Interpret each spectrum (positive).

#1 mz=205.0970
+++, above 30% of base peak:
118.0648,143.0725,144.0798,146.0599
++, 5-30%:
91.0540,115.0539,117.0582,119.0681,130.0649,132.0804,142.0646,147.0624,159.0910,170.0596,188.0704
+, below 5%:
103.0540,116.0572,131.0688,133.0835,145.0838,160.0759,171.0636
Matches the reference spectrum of Tryptophan. Formula C11H12N2O2, ion [M+H]+, structure NC(Cc1c[nH]c2ccccc12)C(=O)O. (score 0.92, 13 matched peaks). Retention 0.8 min.
Peak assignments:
- 188.0704: C11H10NO2+ loss of NH3
- 170.0596: C11H8NO+ loss of H2O + NH3
- 159.0910: C10H11N2+ tryptophan immonium
- 146.0599: C9H8NO+ loss of C2H5NO
- 144.0798: C10H10N+ loss of CH3NO2
- 142.0646: C10H8N+ loss of CH5NO2
- 132.0804: C9H10N+ (piece *Cc1c[nH]c2ccccc12)
- 130.0649: C9H8N+ indolylmethyl (quinolinium)
- 118.0648: C8H8N+ (piece *c1c[nH]c2ccccc12)
- 115.0539: C9H7+ loss of C2H6N2O2
- 91.0540: C7H7+

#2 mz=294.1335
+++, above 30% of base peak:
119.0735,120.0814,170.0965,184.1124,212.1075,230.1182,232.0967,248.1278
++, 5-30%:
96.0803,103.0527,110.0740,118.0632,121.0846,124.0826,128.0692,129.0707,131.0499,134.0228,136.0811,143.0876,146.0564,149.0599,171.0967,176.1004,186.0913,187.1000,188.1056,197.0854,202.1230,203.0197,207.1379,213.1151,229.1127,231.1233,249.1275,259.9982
Likely formula C15H19NO5 ([M+H]+, ion C15H20NO5+). (p = 0.94). Retention 1.2 min.
Possible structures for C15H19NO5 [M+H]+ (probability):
- 0.17 CC(=O)C(CCC(=O)O)NC(Cc1ccccc1)C(=O)O (in silico)
- 0.83 something else
Peak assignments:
- 248.1278: C14H18NO3+ loss of CH2O2
- 232.0967: C13H14NO3+ loss of C2H6O2
- 230.1182: C14H16NO2+ loss of CH2O2 + H2O
- 212.1075: C14H14NO+ loss of CH6O4
- 207.1379: C13H19O2+ loss of C2HNO3
- 202.1230: C13H16NO+ loss of C2H4O4
- 188.1056: C12H14NO+
- 186.0913: C12H12NO+
- 184.1124: C13H14N+
- 170.0965: C12H12N+
- 149.0599: C9H9O2+
- 134.0228: C7H4NO2+
- 131.0499: C9H7O+
- 129.0707: C10H9+
- 128.0692: C6H10NO2+
- 120.0814: C8H10N+
- 96.0803: C6H10N+

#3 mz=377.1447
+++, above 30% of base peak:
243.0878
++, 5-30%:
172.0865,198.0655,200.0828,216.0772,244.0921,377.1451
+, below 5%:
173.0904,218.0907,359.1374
Riboflavin, C17H20N4O6, [M+H]+, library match (level 2). SMILES Cc1cc2nc3c(O)nc(=O)nc-3n(CC(O)C(O)C(O)CO)c2cc1C. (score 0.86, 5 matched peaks). Retention 2.8 min.
Peak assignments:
- 377.1451: C17H21N4O6+ precursor
- 359.1374: C17H19N4O5+ loss of H2O
- 198.0655: C11H8N3O+
- 172.0865: C10H10N3+

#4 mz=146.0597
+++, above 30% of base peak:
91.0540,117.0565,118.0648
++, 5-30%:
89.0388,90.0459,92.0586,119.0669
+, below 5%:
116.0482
Ion formula C9H8NO+; adduct and structure open. (p = 1.00). Retention 3.1 min.
Peak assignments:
- 118.0648: C8H8N+ loss of CO
- 91.0540: C7H7+ loss of C2HNO
- 89.0388: C7H5+ loss of C2H3NO

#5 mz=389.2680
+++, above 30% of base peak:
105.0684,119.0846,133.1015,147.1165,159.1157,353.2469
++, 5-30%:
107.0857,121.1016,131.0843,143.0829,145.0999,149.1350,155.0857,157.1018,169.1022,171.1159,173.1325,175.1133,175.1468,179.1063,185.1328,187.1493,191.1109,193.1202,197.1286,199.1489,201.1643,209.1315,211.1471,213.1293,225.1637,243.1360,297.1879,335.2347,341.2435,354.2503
Ion formula C24H37O4+; adduct and structure open. (p = 0.99). Retention 3.9 min.
Possible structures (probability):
- 0.10 3alpha,6beta,7beta-Trihydroxy-5beta-chol-22-en-24-oic Acid, CC(C=CC(=O)O)C1CCC2C3C(O)C(O)C4CC(O)CCC4(C)C3CCC12C as [M+H-H2O]+
- 0.07 CC(C=CC(=O)O)C1CCC2C3C(=O)CC4CC(O)CCC4(C)C3CCC12C as [M+H]+
- 0.83 something else
Peak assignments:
- 353.2469: C24H33O2+ loss of 2 H2O
- 335.2347: C24H31O+ loss of 3 H2O
- 243.1360: C16H19O2+
- 225.1637: C17H21+
- 211.1471: C16H19+
- 209.1315: C16H17+
- 201.1643: C15H21+
- 199.1489: C15H19+
- 187.1493: C14H19+
- 185.1328: C14H17+
- 179.1063: C11H15O2+
- 175.1468: C13H19+
- 173.1325: C13H17+
- 171.1159: C13H15+
- 169.1022: C13H13+
- 159.1157: C12H15+
- 157.1018: C12H13+
- 155.0857: C12H11+
- 147.1165: C11H15+
- 145.0999: C11H13+
- 133.1015: C10H13+
- 131.0843: C10H11+
- 121.1016: C9H13+
- 119.0846: C9H11+
- 107.0857: C8H11+
- 105.0684: C8H9+

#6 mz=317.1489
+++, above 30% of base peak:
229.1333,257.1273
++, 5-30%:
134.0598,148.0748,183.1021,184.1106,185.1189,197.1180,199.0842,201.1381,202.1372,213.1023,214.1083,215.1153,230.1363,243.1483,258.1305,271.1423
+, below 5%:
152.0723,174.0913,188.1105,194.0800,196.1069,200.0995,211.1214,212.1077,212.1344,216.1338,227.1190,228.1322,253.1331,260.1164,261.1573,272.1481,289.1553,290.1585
Likely formula C17H20N2O4 ([M+H]+, ion C17H21N2O4+). (p = 0.94). Retention 3.9 min.
Peak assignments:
- 289.1553: C16H21N2O3+ loss of CO
- 271.1423: C16H19N2O2+ loss of CH2O2
- 257.1273: C15H17N2O2+ loss of C2H4O2
- 243.1483: C15H19N2O+ loss of C2H2O3
- 229.1333: C14H17N2O+ loss of C3H4O3
- 227.1190: C14H15N2O+ loss of C3H6O3
- 214.1083: C10H16NO4+
- 213.1023: C13H13N2O+
- 212.1077: C14H14NO+
- 201.1381: C13H17N2+
- 197.1180: C11H17O3+
- 194.0800: C10H12NO3+
- 184.1106: C13H14N+
- 183.1021: C10H15O3+
- 174.0913: C11H12NO+
- 148.0748: C9H10NO+
- 134.0598: C8H8NO+

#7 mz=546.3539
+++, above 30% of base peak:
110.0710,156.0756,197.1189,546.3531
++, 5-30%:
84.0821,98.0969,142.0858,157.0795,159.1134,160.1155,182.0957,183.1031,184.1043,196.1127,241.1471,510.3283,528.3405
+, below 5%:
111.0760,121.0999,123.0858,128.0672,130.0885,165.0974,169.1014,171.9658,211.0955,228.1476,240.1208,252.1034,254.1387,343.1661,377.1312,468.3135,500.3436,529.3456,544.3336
Likely formula C30H47N3O6 ([M+H]+, ion C30H48N3O6+). (p = 0.92). Retention 4.0 min.
Possible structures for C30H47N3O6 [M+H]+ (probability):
- 0.30 CC(CCC(=O)O)C1CCC2C3C(O)CC4CC(NC(Cc5cnc[nH]5)C(=O)O)CCC4(C)C3CC(O)C12C
- 0.06 His-bMCA, CC(CCC(=O)NC(Cc1cnc[nH]1)C(=O)O)C1CCC2C3C(O)C(O)C4CC(O)CCC4(C)C3CCC12C (in silico)
- 0.05 His-CA, CC(CCC(=O)NC(Cc1cnc[nH]1)C(=O)O)C1CCC2C3C(O)CC4CC(O)CCC4(C)C3CC(O)C12C
- 0.59 something else
Peak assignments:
- 546.3531: C30H48N3O6+ precursor
- 528.3405: C30H46N3O5+ loss of H2O
- 510.3283: C30H44N3O4+ loss of 2 H2O
- 500.3436: C29H46N3O4+ loss of CH2O2
- 343.1661: C19H23N2O4+
- 254.1387: C13H20NO4+
- 252.1034: C16H14NO2+
- 240.1208: C12H18NO4+
- 228.1476: C14H18N3+
- 196.1127: C14H14N+
- 182.0957: C13H12N+
- 169.1014: C13H13+
- 159.1134: C7H15N2O2+
- 156.0756: C6H10N3O2+
- 142.0858: C7H12NO2+
- 121.0999: C9H13+
- 110.0710: C5H8N3+
- 98.0969: C6H12N+

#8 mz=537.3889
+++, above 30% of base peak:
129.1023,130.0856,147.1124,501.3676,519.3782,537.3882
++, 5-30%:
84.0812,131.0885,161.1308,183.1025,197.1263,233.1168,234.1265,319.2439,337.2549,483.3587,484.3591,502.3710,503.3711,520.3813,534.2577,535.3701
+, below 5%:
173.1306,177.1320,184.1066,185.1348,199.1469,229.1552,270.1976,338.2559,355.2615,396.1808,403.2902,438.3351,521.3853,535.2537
Likely formula C30H52N2O6 ([M+H]+, ion C30H53N2O6+). (p = 0.97). Retention 4.0 min.
Peak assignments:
- 537.3882: C30H53N2O6+ precursor
- 519.3782: C30H51N2O5+ loss of H2O
- 501.3676: C30H49N2O4+ loss of 2 H2O
- 483.3587: C30H47N2O3+ loss of 3 H2O
- 438.3351: C29H44NO2+ loss of CH9NO4
- 355.2615: C19H35N2O4+
- 234.1265: C17H16N+
- 233.1168: C14H17O3+
- 199.1469: C15H19+
- 183.1025: C10H15O3+
- 147.1124: C6H15N2O2+
- 130.0856: C6H12NO2+
- 129.1023: C6H13N2O+
- 84.0812: C5H10N+

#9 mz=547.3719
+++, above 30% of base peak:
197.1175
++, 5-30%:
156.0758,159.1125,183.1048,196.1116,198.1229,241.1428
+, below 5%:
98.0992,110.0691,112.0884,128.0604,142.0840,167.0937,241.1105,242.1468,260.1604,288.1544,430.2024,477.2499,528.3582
Unknown. Retention 4.0 min.

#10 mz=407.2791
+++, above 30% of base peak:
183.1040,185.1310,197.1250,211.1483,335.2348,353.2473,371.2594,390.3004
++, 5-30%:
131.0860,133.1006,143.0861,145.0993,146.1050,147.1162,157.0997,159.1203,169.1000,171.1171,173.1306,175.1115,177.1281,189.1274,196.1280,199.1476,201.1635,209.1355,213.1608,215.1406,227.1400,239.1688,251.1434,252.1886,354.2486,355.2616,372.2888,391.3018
Ion formula C24H39O5+; adduct and structure open. Class: Steroids and steroid derivatives. (p = 1.00). Retention 4.3 min.
Possible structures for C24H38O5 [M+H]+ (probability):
- 0.07 3-Dehydrocholic acid, CC(CCC(=O)O)C1CCC2C3C(O)CC4CC(=O)CCC4(C)C3CC(O)C12C
- 0.06 3beta,7alpha,12alpha-Trihydroxychol-5-en-24-oic Acid, CC(CCC(=O)O)C1CCC2C3C(O)C=C4CC(O)CCC4(C)C3CC(O)C12C
- 0.87 something else
Peak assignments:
- 371.2594: C24H35O3+ loss of 2 H2O
- 353.2473: C24H33O2+ loss of 3 H2O
- 335.2348: C24H31O+ loss of H8O4
- 211.1483: C16H19+
- 201.1635: C15H21+
- 199.1476: C15H19+
- 189.1274: C13H17O+
- 185.1310: C14H17+
- 177.1281: C12H17O+
- 175.1115: C12H15O+
- 171.1171: C13H15+
- 169.1000: C13H13+
- 157.0997: C12H13+
- 147.1162: C11H15+
- 143.0861: C11H11+
- 133.1006: C10H13+
- 131.0860: C10H11+

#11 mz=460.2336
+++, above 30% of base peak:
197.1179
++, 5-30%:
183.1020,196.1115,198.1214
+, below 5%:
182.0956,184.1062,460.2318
Not annotated. Retention 4.4 min.

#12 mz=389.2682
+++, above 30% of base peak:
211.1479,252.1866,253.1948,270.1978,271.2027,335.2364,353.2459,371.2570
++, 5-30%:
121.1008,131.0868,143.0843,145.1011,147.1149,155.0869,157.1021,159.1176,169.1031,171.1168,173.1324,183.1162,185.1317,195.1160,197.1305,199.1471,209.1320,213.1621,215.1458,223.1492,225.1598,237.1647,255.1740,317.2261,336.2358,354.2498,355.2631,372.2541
Ion formula C24H37O4+; adduct and structure open. (p = 1.00). Retention 4.4 min.
Peak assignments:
- 371.2570: C24H35O3+ loss of H2O
- 353.2459: C24H33O2+ loss of 2 H2O
- 335.2364: C24H31O+ loss of 3 H2O
- 317.2261: C24H29+ loss of H8O4
- 255.1740: C18H23O+
- 253.1948: C19H25+
- 213.1621: C16H21+
- 211.1479: C16H19+
- 209.1320: C16H17+
- 199.1471: C15H19+
- 195.1160: C15H15+
- 185.1317: C14H17+
- 183.1162: C14H15+
- 173.1324: C13H17+
- 171.1168: C13H15+
- 159.1176: C12H15+
- 157.1021: C12H13+
- 145.1011: C11H13+
- 143.0843: C11H11+
- 121.1008: C9H13+

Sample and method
Source: Mus musculus
MS platform: impact
Run details: extract: methanol-water (1:1); method: C18 RP-UHPLC, Bruker Maxis Impact, positive ESI; health: healthy; material: caecum tissue
Data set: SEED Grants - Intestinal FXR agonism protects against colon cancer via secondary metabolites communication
Tags: SEED Grants, Mouse, GNPS, Metabolomics
